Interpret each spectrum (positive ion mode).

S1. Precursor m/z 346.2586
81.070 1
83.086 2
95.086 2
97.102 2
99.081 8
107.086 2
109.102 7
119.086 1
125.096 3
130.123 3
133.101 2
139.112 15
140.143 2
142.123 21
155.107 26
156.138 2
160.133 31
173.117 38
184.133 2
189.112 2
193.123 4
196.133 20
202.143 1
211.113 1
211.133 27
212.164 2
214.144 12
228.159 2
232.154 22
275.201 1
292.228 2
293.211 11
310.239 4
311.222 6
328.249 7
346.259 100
Ion C18H36NO5+, likely [M+H]+ of C18H35NO5; structure open. (p = 0.89). Retention time: 231 s.
Peaks: m/z 346.259 C18H36NO5+ precursor; m/z 328.249 C18H34NO4+ (H2O lost); m/z 311.222 C18H31O4+ (H2O + NH3 lost); m/z 310.239 C18H32NO3+ (2 H2O lost); m/z 293.211 C18H29O3+ (2 H2O + NH3 lost); m/z 232.154 C11H22NO4+ (C7H14O lost); m/z 228.159 C12H22NO3+ (C6H14O2 lost); m/z 214.144 C11H20NO3+ (C7H16O2 lost); m/z 212.164 C12H22NO2+ (C6H14O3 lost); m/z 189.112 C9H17O4+ (C9H19NO lost); m/z 184.133 C10H18NO2+ (C8H18O3 lost); m/z 173.117 C9H17O3+ (C9H19NO2 lost); m/z 160.133 C8H18NO2+ (C10H18O3 lost); m/z 156.138 C9H18NO+ (C9H18O4 lost); m/z 155.107 C9H15O2+ (C9H21NO3 lost); m/z 142.123 C8H16NO+; m/z 140.143 C9H18N+; m/z 139.112 C9H15O+; m/z 130.123 C7H16NO+; m/z 125.096 C8H13O+; m/z 109.102 C8H13+; m/z 107.086 C8H11+; m/z 99.081 C6H11O+; m/z 97.102 C7H13+; m/z 95.086 C7H11+; m/z 83.086 C6H11+

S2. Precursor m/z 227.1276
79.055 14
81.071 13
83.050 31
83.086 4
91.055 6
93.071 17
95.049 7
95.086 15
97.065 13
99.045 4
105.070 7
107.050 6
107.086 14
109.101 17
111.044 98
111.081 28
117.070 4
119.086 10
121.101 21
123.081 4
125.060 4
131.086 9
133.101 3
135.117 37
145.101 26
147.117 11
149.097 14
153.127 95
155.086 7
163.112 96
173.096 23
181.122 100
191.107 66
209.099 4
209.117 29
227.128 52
Ion C12H19O4+, likely [M+H]+ of C12H18O4; structure open. (p = 0.85). Retention time: 238 s.
Peaks: m/z 227.128 C12H19O4+ precursor; m/z 209.117 C12H17O3+ (H2O lost); m/z 191.107 C12H15O2+ (2 H2O lost); m/z 181.122 C11H17O2+ (CH2O2 lost); m/z 173.096 C12H13O+ (3 H2O lost); m/z 163.112 C11H15O+ (CH2O2 + H2O lost); m/z 155.086 C12H11+ (H8O4 lost); m/z 153.127 C10H17O+ (C2H2O3 lost); m/z 149.097 C10H13O+ (C2H6O3 lost); m/z 147.117 C11H15+ (CH4O4 lost); m/z 145.101 C11H13+ (CH6O4 lost); m/z 131.086 C10H11+ (C2H8O4 lost); m/z 125.060 C7H9O2+ (C5H10O2 lost); m/z 119.086 C9H11+ (C3H8O4 lost); m/z 117.070 C9H9+ (C3H10O4 lost); m/z 111.081 C7H11O+ (C5H8O3 lost); m/z 111.044 C6H7O2+ (C6H12O2 lost); m/z 109.101 C8H13+ (C4H6O4 lost); m/z 107.086 C8H11+ (C4H8O4 lost); m/z 107.050 C7H7O+ (C5H12O3 lost); m/z 105.070 C8H9+ (C4H10O4 lost); m/z 99.045 C5H7O2+ (C7H12O2 lost); m/z 97.065 C6H9O+ (C6H10O3 lost); m/z 95.086 C7H11+ (C5H8O4 lost); m/z 95.049 C6H7O+ (C6H12O3 lost); m/z 93.071 C7H9+ (C5H10O4 lost); m/z 91.055 C7H7+ (C5H12O4 lost); m/z 83.086 C6H11+ (C6H8O4 lost); m/z 83.050 C5H7O+ (C7H12O3 lost); m/z 81.071 C6H9+ (C6H10O4 lost); m/z 79.055 C6H7+ (C6H12O4 lost)

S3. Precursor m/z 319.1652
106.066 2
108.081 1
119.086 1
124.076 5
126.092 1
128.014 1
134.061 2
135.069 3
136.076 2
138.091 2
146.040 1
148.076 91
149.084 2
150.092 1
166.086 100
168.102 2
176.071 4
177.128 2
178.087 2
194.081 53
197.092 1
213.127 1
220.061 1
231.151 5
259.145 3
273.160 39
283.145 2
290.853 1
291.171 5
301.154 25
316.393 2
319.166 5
Ion C17H23N2O4+, likely [M+H]+ of C17H22N2O4; structure open. (p = 0.94). Retention time: 239 s.
Peaks: m/z 319.166 C17H23N2O4+ precursor; m/z 301.154 C17H21N2O3+ (H2O lost); m/z 291.171 C16H23N2O3+ (CO lost); m/z 273.160 C16H21N2O2+ (CH2O2 lost); m/z 231.151 C14H19N2O+ (C3H4O3 lost); m/z 194.081 C10H12NO3+ (C7H11NO lost); m/z 176.071 C10H10NO2+ (C7H13NO2 lost); m/z 166.086 C9H12NO2+ (C8H11NO2 lost); m/z 148.076 C9H10NO+ (C8H13NO3 lost); m/z 124.076 C7H10NO+ (C10H13NO3 lost)

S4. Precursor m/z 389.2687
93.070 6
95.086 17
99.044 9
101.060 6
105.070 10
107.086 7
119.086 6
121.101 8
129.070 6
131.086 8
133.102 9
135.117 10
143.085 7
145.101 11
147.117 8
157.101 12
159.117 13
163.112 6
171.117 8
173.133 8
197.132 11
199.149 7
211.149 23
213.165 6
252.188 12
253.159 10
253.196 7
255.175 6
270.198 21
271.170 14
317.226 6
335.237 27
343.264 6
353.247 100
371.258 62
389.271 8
Composition C24H37O4+; not identified further. Class: Steroids and steroid derivatives. (p = 1.00). Retention time: 244 s.
Peaks: m/z 389.271 C24H37O4+ precursor; m/z 371.258 C24H35O3+ (H2O lost); m/z 353.247 C24H33O2+ (2 H2O lost); m/z 343.264 C23H35O2+ (CH2O2 lost); m/z 335.237 C24H31O+ (3 H2O lost); m/z 271.170 C18H23O2+ (C6H14O2 lost); m/z 270.198 C19H26O+•; m/z 255.175 C18H23O+ (C6H14O3 lost); m/z 253.196 C19H25+ (C5H12O4 lost); m/z 252.188 C19H24+•; m/z 213.165 C16H21+ (C8H16O4 lost); m/z 211.149 C16H19+ (C8H18O4 lost); m/z 199.149 C15H19+ (C9H18O4 lost); m/z 197.132 C15H17+ (C9H20O4 lost); m/z 173.133 C13H17+; m/z 171.117 C13H15+; m/z 163.112 C11H15O+; m/z 159.117 C12H15+; m/z 157.101 C12H13+; m/z 147.117 C11H15+; m/z 145.101 C11H13+; m/z 143.085 C11H11+; m/z 131.086 C10H11+; m/z 129.070 C10H9+; m/z 119.086 C9H11+; m/z 107.086 C8H11+; m/z 105.070 C8H9+; m/z 101.060 C5H9O2+; m/z 99.044 C5H7O2+; m/z 95.086 C7H11+; m/z 93.070 C7H9+

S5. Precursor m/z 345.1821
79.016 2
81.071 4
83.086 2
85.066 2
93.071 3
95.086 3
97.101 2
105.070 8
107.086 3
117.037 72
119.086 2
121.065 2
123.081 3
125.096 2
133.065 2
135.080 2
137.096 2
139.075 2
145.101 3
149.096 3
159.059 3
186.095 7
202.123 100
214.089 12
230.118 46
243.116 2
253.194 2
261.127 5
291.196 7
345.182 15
Unknown. Retention time: 248 s.

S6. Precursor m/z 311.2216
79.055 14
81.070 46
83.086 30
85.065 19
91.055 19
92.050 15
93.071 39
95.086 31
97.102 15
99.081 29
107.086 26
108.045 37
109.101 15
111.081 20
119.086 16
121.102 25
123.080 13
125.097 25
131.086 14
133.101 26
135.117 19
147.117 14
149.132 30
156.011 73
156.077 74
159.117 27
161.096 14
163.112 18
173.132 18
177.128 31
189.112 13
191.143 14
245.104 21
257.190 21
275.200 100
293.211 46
Composition C18H31O4+; not identified further. (p = 0.98). Retention time: 254 s.
Peaks: m/z 293.211 C18H29O3+ (H2O lost); m/z 275.200 C18H27O2+ (2 H2O lost); m/z 191.143 C13H19O+ (C5H12O3 lost); m/z 189.112 C9H17O4+ (C9H14 lost); m/z 177.128 C12H17O+ (C6H14O3 lost); m/z 163.112 C11H15O+ (C7H16O3 lost); m/z 161.096 C11H13O+ (C7H18O3 lost); m/z 159.117 C12H15+ (C6H16O4 lost); m/z 149.132 C11H17+ (C7H14O4 lost); m/z 147.117 C11H15+ (C7H16O4 lost); m/z 131.086 C10H11+ (C8H20O4 lost); m/z 125.097 C8H13O+ (C10H18O3 lost); m/z 123.080 C8H11O+ (C10H20O3 lost); m/z 119.086 C9H11+ (C9H20O4 lost); m/z 111.081 C7H11O+; m/z 109.101 C8H13+; m/z 107.086 C8H11+; m/z 99.081 C6H11O+; m/z 97.102 C7H13+; m/z 95.086 C7H11+; m/z 93.071 C7H9+; m/z 91.055 C7H7+; m/z 85.065 C5H9O+; m/z 83.086 C6H11+; m/z 81.070 C6H9+; m/z 79.055 C6H7+

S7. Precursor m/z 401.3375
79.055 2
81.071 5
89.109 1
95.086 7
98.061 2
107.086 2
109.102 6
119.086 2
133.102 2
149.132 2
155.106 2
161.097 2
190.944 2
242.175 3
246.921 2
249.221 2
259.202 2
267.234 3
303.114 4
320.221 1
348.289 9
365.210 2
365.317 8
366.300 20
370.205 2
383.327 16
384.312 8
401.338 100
Ion C22H45N2O4+, likely [M+H]+ of C22H44N2O4; structure open. (p = 0.90). Retention time: 257 s.
Peaks: m/z 401.338 C22H45N2O4+ precursor; m/z 384.312 C22H42NO4+ (NH3 lost); m/z 383.327 C22H43N2O3+ (H2O lost); m/z 366.300 C22H40NO3+ (H2O + NH3 lost); m/z 365.317 C22H41N2O2+ (2 H2O lost); m/z 259.202 C13H27N2O3+ (C9H18O lost); m/z 242.175 C13H24NO3+ (C9H21NO lost); m/z 161.097 C11H13O+; m/z 149.132 C11H17+; m/z 119.086 C9H11+; m/z 109.102 C8H13+; m/z 107.086 C8H11+; m/z 98.061 C5H8NO+; m/z 95.086 C7H11+; m/z 81.071 C6H9+; m/z 79.055 C6H7+

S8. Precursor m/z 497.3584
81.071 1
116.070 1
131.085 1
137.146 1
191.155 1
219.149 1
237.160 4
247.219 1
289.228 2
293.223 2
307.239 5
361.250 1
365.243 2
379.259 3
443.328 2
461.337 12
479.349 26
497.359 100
Ion C27H49N2O6+, likely [M+H]+ of C27H48N2O6; structure open. (p = 0.70). Retention time: 263 s.
Peaks: m/z 497.359 C27H49N2O6+ precursor; m/z 479.349 C27H47N2O5+ (H2O lost); m/z 461.337 C27H45N2O4+ (2 H2O lost); m/z 443.328 C27H43N2O3+ (3 H2O lost); m/z 307.239 C18H31N2O2+ (C9H18O4 lost); m/z 293.223 C17H29N2O2+; m/z 289.228 C18H29N2O+; m/z 237.160 C13H21N2O2+; m/z 191.155 C12H19N2+

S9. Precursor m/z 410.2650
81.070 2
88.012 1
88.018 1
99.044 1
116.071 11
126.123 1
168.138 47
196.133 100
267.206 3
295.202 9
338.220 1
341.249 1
Ion C21H36N3O5+, likely [M+H]+ of C21H35N3O5; structure open. Class: Carboxylic acids and derivatives. (p = 0.99). Retention time: 265 s.
Peaks: m/z 295.202 C16H27N2O3+ (C5H9NO2 lost); m/z 196.133 C11H18NO2+; m/z 168.138 C10H18NO+; m/z 116.071 C5H10NO2+

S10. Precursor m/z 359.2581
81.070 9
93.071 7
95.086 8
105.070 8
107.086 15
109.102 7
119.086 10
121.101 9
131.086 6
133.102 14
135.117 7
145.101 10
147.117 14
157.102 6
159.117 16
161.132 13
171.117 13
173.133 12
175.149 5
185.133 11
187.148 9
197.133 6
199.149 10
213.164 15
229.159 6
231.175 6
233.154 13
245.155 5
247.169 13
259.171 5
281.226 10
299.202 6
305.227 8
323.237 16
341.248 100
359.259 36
Composition C23H35O3+; not identified further. Class: Steroids and steroid derivatives. (p = 1.00). Retention time: 265 s.
Peaks: m/z 359.259 C23H35O3+ precursor; m/z 341.248 C23H33O2+ (H2O lost); m/z 305.227 C23H29+ (3 H2O lost); m/z 299.202 C20H27O2+ (C3H8O lost); m/z 259.171 C17H23O2+ (C6H12O lost); m/z 247.169 C16H23O2+ (C7H12O lost); m/z 245.155 C16H21O2+ (C7H14O lost); m/z 233.154 C15H21O2+ (C8H14O lost); m/z 231.175 C16H23O+ (C7H12O2 lost); m/z 229.159 C16H21O+ (C7H14O2 lost); m/z 213.164 C16H21+ (C7H14O3 lost); m/z 199.149 C15H19+ (C8H16O3 lost); m/z 197.133 C15H17+ (C8H18O3 lost); m/z 187.148 C14H19+ (C9H16O3 lost); m/z 185.133 C14H17+ (C9H18O3 lost); m/z 175.149 C13H19+ (C10H16O3 lost); m/z 173.133 C13H17+ (C10H18O3 lost); m/z 171.117 C13H15+ (C10H20O3 lost); m/z 161.132 C12H17+ (C11H18O3 lost); m/z 159.117 C12H15+; m/z 157.102 C12H13+; m/z 147.117 C11H15+; m/z 145.101 C11H13+; m/z 131.086 C10H11+; m/z 119.086 C9H11+; m/z 109.102 C8H13+; m/z 107.086 C8H11+; m/z 105.070 C8H9+; m/z 95.086 C7H11+; m/z 93.071 C7H9+; m/z 81.070 C6H9+

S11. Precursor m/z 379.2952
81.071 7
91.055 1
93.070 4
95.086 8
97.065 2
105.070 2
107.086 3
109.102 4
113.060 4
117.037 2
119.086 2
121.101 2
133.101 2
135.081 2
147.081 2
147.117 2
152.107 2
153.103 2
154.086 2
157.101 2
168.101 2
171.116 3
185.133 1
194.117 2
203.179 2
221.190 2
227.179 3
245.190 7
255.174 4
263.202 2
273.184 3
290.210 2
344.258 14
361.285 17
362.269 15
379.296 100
Composition C22H39N2O3+; not identified further. (p = 0.98). Retention time: 266 s.
Peaks: m/z 379.296 C22H39N2O3+ precursor; m/z 362.269 C22H36NO3+ (NH3 lost); m/z 361.285 C22H37N2O2+ (H2O lost); m/z 344.258 C22H34NO2+ (H2O + NH3 lost); m/z 263.202 C17H27O2+ (C5H12N2O lost); m/z 245.190 C17H25O+ (C5H14N2O2 lost); m/z 221.190 C15H25O+ (C7H14N2O2 lost); m/z 203.179 C15H23+ (C7H16N2O3 lost); m/z 194.117 C11H16NO2+ (C11H23NO lost); m/z 185.133 C14H17+ (C8H22N2O3 lost); m/z 168.101 C9H14NO2+; m/z 157.101 C12H13+; m/z 154.086 C8H12NO2+; m/z 153.103 C8H13N2O+; m/z 152.107 C9H14NO+; m/z 147.117 C11H15+; m/z 147.081 C10H11O+; m/z 135.081 C9H11O+; m/z 119.086 C9H11+; m/z 113.060 C6H9O2+; m/z 109.102 C8H13+; m/z 107.086 C8H11+; m/z 105.070 C8H9+; m/z 97.065 C6H9O+; m/z 95.086 C7H11+; m/z 93.070 C7H9+; m/z 91.055 C7H7+; m/z 81.071 C6H9+

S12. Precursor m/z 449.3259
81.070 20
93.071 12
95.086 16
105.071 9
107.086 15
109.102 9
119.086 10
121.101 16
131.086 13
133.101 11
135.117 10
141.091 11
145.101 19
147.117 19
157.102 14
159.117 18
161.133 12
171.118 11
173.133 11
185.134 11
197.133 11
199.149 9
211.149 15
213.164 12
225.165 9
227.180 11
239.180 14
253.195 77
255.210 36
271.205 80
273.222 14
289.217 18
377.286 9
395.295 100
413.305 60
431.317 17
Composition C27H45O5+; not identified further. Class: Steroids and steroid derivatives. (p = 1.00). Retention time: 269 s.
Peaks: m/z 431.317 C27H43O4+ (H2O lost); m/z 413.305 C27H41O3+ (2 H2O lost); m/z 395.295 C27H39O2+ (3 H2O lost); m/z 377.286 C27H37O+ (H8O4 lost); m/z 289.217 C19H29O2+ (C8H16O3 lost); m/z 273.222 C19H29O+ (C8H16O4 lost); m/z 271.205 C19H27O+ (C8H18O4 lost); m/z 239.180 C18H23+; m/z 227.180 C17H23+; m/z 225.165 C17H21+; m/z 213.164 C16H21+; m/z 211.149 C16H19+; m/z 199.149 C15H19+; m/z 197.133 C15H17+; m/z 185.134 C14H17+; m/z 173.133 C13H17+; m/z 171.118 C13H15+; m/z 161.133 C12H17+; m/z 159.117 C12H15+; m/z 157.102 C12H13+; m/z 147.117 C11H15+; m/z 145.101 C11H13+; m/z 141.091 C8H13O2+; m/z 131.086 C10H11+; m/z 119.086 C9H11+; m/z 109.102 C8H13+; m/z 107.086 C8H11+; m/z 105.071 C8H9+; m/z 95.086 C7H11+; m/z 93.071 C7H9+; m/z 81.070 C6H9+
Candidates, with the chance of each: CC(CCC(O)C(C)C1C(O)CC2C3C(O)CC4CC(O)CCC4(C)C3CCC21C)C(=O)O as [M+H-H2O]+ (17%); CC(CCC(O)C(C)C1CCC2C3C(O)CC4CC(O)CCC4(C)C3CC(O)C12C)C(=O)O as [M+H-H2O]+ (9%); CC1CCC(C(C)C2CCC3C4C(O)CC5CC(O)CCC5(C)C4CC(O)C23C)OC1=O as [M+H]+ (3%); CC(CCC(O)C(C)C(=O)O)C1C(O)CC2C3C(O)CC4CC(O)CCC4(C)C3CCC21C as [M+H-H2O]+ (3%); not listed (68%)

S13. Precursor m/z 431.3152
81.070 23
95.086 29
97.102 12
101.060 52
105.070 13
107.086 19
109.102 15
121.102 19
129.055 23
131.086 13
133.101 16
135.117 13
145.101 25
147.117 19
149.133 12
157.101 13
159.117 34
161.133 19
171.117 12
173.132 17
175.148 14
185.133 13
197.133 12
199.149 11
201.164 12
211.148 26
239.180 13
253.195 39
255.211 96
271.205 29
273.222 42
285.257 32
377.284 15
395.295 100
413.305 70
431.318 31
Composition C27H43O4+; not identified further. Class: Steroids and steroid derivatives. (p = 0.99) May be an in-source fragment of S12. Retention time: 269 s.
Peaks: m/z 431.318 C27H43O4+ precursor; m/z 413.305 C27H41O3+ (H2O lost); m/z 395.295 C27H39O2+ (2 H2O lost); m/z 377.284 C27H37O+ (3 H2O lost); m/z 285.257 C21H33+ (C6H10O4 lost); m/z 273.222 C19H29O+ (C8H14O3 lost); m/z 271.205 C19H27O+ (C8H16O3 lost); m/z 255.211 C19H27+ (C8H16O4 lost); m/z 253.195 C19H25+ (C8H18O4 lost); m/z 239.180 C18H23+ (C9H20O4 lost); m/z 211.148 C16H19+; m/z 201.164 C15H21+; m/z 199.149 C15H19+; m/z 197.133 C15H17+; m/z 185.133 C14H17+; m/z 175.148 C13H19+; m/z 173.132 C13H17+; m/z 171.117 C13H15+; m/z 161.133 C12H17+; m/z 159.117 C12H15+; m/z 157.101 C12H13+; m/z 149.133 C11H17+; m/z 147.117 C11H15+; m/z 145.101 C11H13+; m/z 131.086 C10H11+; m/z 129.055 C6H9O3+; m/z 109.102 C8H13+; m/z 107.086 C8H11+; m/z 105.070 C8H9+; m/z 101.060 C5H9O2+; m/z 97.102 C7H13+; m/z 95.086 C7H11+; m/z 81.070 C6H9+

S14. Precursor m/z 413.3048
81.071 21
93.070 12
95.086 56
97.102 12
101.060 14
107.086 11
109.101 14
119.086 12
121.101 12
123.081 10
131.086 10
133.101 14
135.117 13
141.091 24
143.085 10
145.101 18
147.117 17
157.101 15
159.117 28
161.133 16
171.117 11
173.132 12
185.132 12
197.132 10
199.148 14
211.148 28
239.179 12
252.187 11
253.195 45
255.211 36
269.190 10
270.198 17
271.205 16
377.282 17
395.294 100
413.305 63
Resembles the [M+H-H2O]+ spectrum of 9-acetyl-17-hydroxy-10,14-dimethyl-20-oxahexacyclo[11.9.0.0<2,10>.0<4,9>.0<14, 19>.0<19,21>]docosane (CC(=O)C12CCCCC1CC1C3CC4OC45CC(O)CCC5(C)C3CCC12C, m/z 369.2788); the precursor differs by +C2H4O. Ion formula C27H41O3+. The link is tentative. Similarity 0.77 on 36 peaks. Possibly an in-source product of S12. Retention time: 270 s.
Peaks: m/z 413.305 C27H41O3+ precursor; m/z 395.294 C27H39O2+ (H2O lost); m/z 269.190 C19H25O+ (C8H16O2 lost); m/z 211.148 C16H19+; m/z 199.148 C15H19+; m/z 197.132 C15H17+; m/z 173.132 C13H17+; m/z 171.117 C13H15+; m/z 161.133 C12H17+; m/z 159.117 C12H15+; m/z 157.101 C12H13+; m/z 147.117 C11H15+; m/z 145.101 C11H13+; m/z 143.085 C11H11+; m/z 131.086 C10H11+; m/z 123.081 C8H11O+; m/z 119.086 C9H11+; m/z 109.101 C8H13+; m/z 107.086 C8H11+; m/z 95.086 C7H11+; m/z 93.070 C7H9+; m/z 81.071 C6H9+

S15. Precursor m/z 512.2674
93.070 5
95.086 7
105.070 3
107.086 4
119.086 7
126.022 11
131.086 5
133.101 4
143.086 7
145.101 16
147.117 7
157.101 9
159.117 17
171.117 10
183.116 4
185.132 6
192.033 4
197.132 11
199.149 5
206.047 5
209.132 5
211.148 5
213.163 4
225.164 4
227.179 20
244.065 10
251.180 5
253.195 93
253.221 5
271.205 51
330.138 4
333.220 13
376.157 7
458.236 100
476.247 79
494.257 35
Best ion formula, uncertain: C26H42NO7S+. Class: Steroids and steroid derivatives. (p = 0.88). Retention time: 271 s.
Peaks: m/z 494.257 C26H40NO6S+ (H2O lost); m/z 476.247 C26H38NO5S+ (2 H2O lost); m/z 458.236 C26H36NO4S+ (3 H2O lost); m/z 253.195 C19H25+; m/z 251.180 C19H23+; m/z 244.065 C10H14NO4S+; m/z 225.164 C17H21+; m/z 211.148 C16H19+; m/z 199.149 C15H19+; m/z 197.132 C15H17+; m/z 185.132 C14H17+; m/z 171.117 C13H15+; m/z 159.117 C12H15+; m/z 157.101 C12H13+; m/z 147.117 C11H15+; m/z 145.101 C11H13+; m/z 143.086 C11H11+; m/z 131.086 C10H11+; m/z 126.022 C2H8NO3S+; m/z 119.086 C9H11+; m/z 107.086 C8H11+; m/z 95.086 C7H11+; m/z 93.070 C7H9+

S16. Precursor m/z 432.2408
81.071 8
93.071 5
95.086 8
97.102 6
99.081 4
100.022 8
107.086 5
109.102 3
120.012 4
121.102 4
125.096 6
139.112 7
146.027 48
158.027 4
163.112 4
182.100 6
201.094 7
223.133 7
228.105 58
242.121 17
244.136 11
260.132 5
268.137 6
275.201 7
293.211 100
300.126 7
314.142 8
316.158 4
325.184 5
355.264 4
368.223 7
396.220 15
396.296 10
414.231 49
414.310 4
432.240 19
Ion C21H38NO6S+, likely [M+H]+ of C21H37NO6S; structure open. (p = 0.91). Retention time: 274 s.
Peaks: m/z 432.240 C21H38NO6S+ precursor; m/z 396.220 C21H34NO4S+ (2 H2O lost); m/z 325.184 C18H29O3S+ (C3H9NO3 lost); m/z 293.211 C18H29O3+ (C3H9NO3S lost); m/z 275.201 C18H27O2+ (C3H11NO4S lost); m/z 268.137 C14H22NO2S+ (C7H16O4 lost); m/z 260.132 C12H22NO3S+ (C9H16O3 lost); m/z 242.121 C12H20NO2S+ (C9H18O4 lost); m/z 228.105 C11H18NO2S+; m/z 223.133 C13H19O3+; m/z 201.094 C10H17O2S+; m/z 182.100 C10H16NS+; m/z 163.112 C11H15O+; m/z 146.027 C5H8NO2S+; m/z 139.112 C9H15O+; m/z 125.096 C8H13O+; m/z 107.086 C8H11+; m/z 100.022 C4H6NS+; m/z 99.081 C6H11O+; m/z 97.102 C7H13+; m/z 95.086 C7H11+; m/z 93.071 C7H9+; m/z 81.071 C6H9+
Candidates for C21H37NO6S [M+H]+, with the chance of each: CCCCCC(O)C(C=CC(=O)CCCCCCCC(=O)O)SCC(N)C(=O)O (in silico) (13%); CCCCCC1OC1C(CC(=O)CCCCCCCC(=O)O)SCC(N)C(=O)O (in silico) (7%); not listed (80%)

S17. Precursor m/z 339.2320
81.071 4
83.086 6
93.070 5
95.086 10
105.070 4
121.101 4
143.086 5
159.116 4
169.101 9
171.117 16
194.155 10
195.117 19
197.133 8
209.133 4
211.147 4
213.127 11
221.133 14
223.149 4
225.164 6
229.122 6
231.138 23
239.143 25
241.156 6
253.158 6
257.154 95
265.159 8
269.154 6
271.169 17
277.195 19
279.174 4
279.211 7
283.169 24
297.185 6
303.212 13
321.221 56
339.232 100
Best ion formula, uncertain: C23H31O2+. (p = 0.81). Retention time: 275 s.
Peaks: m/z 339.232 C23H31O2+ precursor; m/z 321.221 C23H29O+ (H2O lost); m/z 303.212 C23H27+ (2 H2O lost); m/z 297.185 C20H25O2+ (C3H6 lost); m/z 283.169 C19H23O2+ (C4H8 lost); m/z 279.211 C21H27+ (C2H4O2 lost); m/z 277.195 C21H25+ (C2H6O2 lost); m/z 271.169 C18H23O2+ (C5H8 lost); m/z 269.154 C18H21O2+ (C5H10 lost); m/z 265.159 C19H21O+ (C4H10O lost); m/z 257.154 C17H21O2+ (C6H10 lost); m/z 253.158 C18H21O+ (C5H10O lost); m/z 239.143 C17H19O+ (C6H12O lost); m/z 231.138 C15H19O2+ (C8H12 lost); m/z 229.122 C15H17O2+ (C8H14 lost); m/z 225.164 C17H21+ (C6H10O2 lost); m/z 223.149 C17H19+ (C6H12O2 lost); m/z 221.133 C17H17+ (C6H14O2 lost); m/z 213.127 C15H17O+ (C8H14O lost); m/z 209.133 C16H17+ (C7H14O2 lost); m/z 197.133 C15H17+ (C8H14O2 lost); m/z 195.117 C15H15+ (C8H16O2 lost); m/z 171.117 C13H15+ (C10H16O2 lost); m/z 169.101 C13H13+ (C10H18O2 lost); m/z 159.116 C12H15+ (C11H16O2 lost); m/z 143.086 C11H11+ (C12H20O2 lost); m/z 105.070 C8H9+; m/z 95.086 C7H11+; m/z 93.070 C7H9+; m/z 83.086 C6H11+; m/z 81.071 C6H9+

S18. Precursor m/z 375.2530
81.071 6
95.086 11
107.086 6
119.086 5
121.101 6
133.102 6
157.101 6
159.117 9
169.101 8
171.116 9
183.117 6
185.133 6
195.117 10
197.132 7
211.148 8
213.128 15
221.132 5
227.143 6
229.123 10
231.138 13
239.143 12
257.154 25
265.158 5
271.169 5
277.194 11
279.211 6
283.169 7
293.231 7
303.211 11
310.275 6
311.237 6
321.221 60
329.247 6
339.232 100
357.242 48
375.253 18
Composition C23H35O4+; not identified further. Class: Steroids and steroid derivatives. (p = 1.00). Retention time: 275 s.
Peaks: m/z 375.253 C23H35O4+ precursor; m/z 339.232 C23H31O2+ (2 H2O lost); m/z 321.221 C23H29O+ (3 H2O lost); m/z 303.211 C23H27+ (H8O4 lost); m/z 279.211 C21H27+ (C2H8O4 lost); m/z 271.169 C18H23O2+ (C5H12O2 lost); m/z 257.154 C17H21O2+ (C6H14O2 lost); m/z 231.138 C15H19O2+ (C8H16O2 lost); m/z 229.123 C15H17O2+ (C8H18O2 lost); m/z 227.143 C16H19O+ (C7H16O3 lost); m/z 213.128 C15H17O+ (C8H18O3 lost); m/z 211.148 C16H19+ (C7H16O4 lost); m/z 197.132 C15H17+ (C8H18O4 lost); m/z 195.117 C15H15+ (C8H20O4 lost); m/z 185.133 C14H17+ (C9H18O4 lost); m/z 183.117 C14H15+ (C9H20O4 lost); m/z 169.101 C13H13+; m/z 159.117 C12H15+; m/z 157.101 C12H13+; m/z 119.086 C9H11+; m/z 107.086 C8H11+; m/z 95.086 C7H11+; m/z 81.071 C6H9+
Candidates, with the chance of each: CC(CC(=O)O)C1CCC2C3C(=O)CC4CC(O)CCC4(C)C3CC(O)C12C as [M+H-H2O]+ (40%); CC12CCC(O)CC1CCC1C2CC(O)C2(C)C(C3=CC(=O)OC3)CCC12 as [M+H]+ (7%); Digitoxigenin, CC12CCC(O)CC1CCC1C2CCC2(C)C(C3=CC(=O)OC3)CCC12O as [M+H]+ (4%); CC12CCC(O)CC1CC(=O)C1C2CC(O)C2(C)C(CCCC(=O)O)CCC12 as [M+H-H2O]+ (3%); not listed (46%)

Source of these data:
Organism or sample type: Mus musculus
MS platform: Q Exactive
Treatment: iron-supplemented diet (0.6% Fe)
Material: feces
Diet phase: returned to normal diet
Method: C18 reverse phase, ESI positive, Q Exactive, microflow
Time: day 19
Health: healthy
Extract: methanol-water (4:1)
Project: 09182020 Mouse diet study microflow
Keywords: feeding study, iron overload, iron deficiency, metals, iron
